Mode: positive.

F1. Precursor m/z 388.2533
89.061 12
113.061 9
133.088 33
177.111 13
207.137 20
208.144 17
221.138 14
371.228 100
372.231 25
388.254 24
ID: The ion is C16H38NO9+. Observed at 151 s.
Assigned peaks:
- 89.061 = C4H9O2+
- 113.061 = C6H9O2+
- 177.111 = C8H17O4+
- 207.137 = C13H19O2+
- 371.228 = C16H35O9+ (NH3 lost)
- 388.254 = precursor

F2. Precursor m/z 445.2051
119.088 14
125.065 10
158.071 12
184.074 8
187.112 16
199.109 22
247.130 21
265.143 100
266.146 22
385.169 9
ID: The ion is C21H33O10+. Observed at 153 s.
Candidates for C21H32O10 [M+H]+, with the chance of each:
- 0.17 dihydrophaseic acid 4-O-glucoside, CC(C=CC1(O)C2(C)COC1(C)CC(OC1OC(CO)C(O)C(O)C1O)C2)=CC(=O)O
- 0.83 other
Assigned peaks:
- 187.112 = C13H15O+
- 265.143 = C15H21O4+

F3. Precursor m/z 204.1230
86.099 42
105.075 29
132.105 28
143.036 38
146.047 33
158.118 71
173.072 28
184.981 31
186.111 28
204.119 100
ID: No confident match or formula. Observed at 163 s.

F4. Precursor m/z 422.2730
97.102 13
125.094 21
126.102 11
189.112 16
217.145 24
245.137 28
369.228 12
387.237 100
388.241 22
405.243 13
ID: The ion is C20H40NO8+. Observed at 257 s.
Assigned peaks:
- 97.102 = C7H13+
- 189.112 = C9H17O4+
- 245.137 = C12H21O5+
- 369.228 = C20H33O6+ (2 H2O + NH3 lost)
- 387.237 = C20H35O7+ (H2O + NH3 lost)

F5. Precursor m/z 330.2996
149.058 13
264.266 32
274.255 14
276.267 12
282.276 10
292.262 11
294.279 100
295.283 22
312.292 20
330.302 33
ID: C19H40NO3+; most likely C19H39NO3 as [M+H]+. No structure assigned. Observed at 315 s.
Assigned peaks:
- 276.267 = C19H34N+ (3 H2O lost)
- 294.279 = C19H36NO+ (2 H2O lost)
- 312.292 = C19H38NO2+ (H2O lost)
- 330.302 = precursor

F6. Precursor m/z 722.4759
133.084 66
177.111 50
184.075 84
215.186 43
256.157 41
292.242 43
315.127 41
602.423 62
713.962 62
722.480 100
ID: Fragments are those of a phosphatidylcholine. Mass fits PC 32:6, C40H68NO8P, as [M+H]+. Observed at 384 s.

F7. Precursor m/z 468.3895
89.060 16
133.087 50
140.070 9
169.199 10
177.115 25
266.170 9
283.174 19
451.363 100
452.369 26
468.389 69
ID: The ion is C24H54NO7+. Class: Organooxygen compounds. Observed at 413 s.
Assigned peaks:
- 283.174 = C12H27O7+
- 451.363 = C24H51O7+ (NH3 lost)
- 468.389 = precursor

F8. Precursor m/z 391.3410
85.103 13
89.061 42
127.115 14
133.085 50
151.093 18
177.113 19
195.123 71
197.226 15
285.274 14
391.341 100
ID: C22H47O5+; most likely C22H46O5 as [M+H]+. No structure assigned. Observed at 457 s.
Candidates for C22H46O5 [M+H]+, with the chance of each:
- 0.48 2-[2-[2-(2-tetradecoxyethoxy)ethoxy]ethoxy]ethanol, CCCCCCCCCCCCCCOCCOCCOCCOCCO
- 0.52 other
Assigned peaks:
- 195.123 = C8H19O5+
- 197.226 = C14H29+
- 391.341 = precursor

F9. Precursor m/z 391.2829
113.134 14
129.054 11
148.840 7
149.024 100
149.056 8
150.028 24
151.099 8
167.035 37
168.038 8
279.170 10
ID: C24H39O4+; most likely C24H38O4 as [M+H]+. No structure assigned. Observed at 520 s.
Assigned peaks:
- 113.134 = C8H17+
- 129.054 = C6H9O3+
- 149.024 = C8H5O3+
- 167.035 = C8H7O4+

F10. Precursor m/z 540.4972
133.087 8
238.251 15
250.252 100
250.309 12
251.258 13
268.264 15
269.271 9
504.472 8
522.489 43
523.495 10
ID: The ion is C33H66NO4+. Observed at 581 s.
Assigned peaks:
- 238.251 = C16H32N+
- 250.252 = C17H32N+
- 268.264 = C17H34NO+
- 522.489 = C33H64NO3+ (H2O lost)

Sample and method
Species: Homo sapiens
Mass spectrometer: maXis
Time: week 5.5
Clinical group: healthy
Method: C18 positive ESI, maXis Q-TOF
Treatment: common beauty products applied
Material: skin swab, Foot
Project: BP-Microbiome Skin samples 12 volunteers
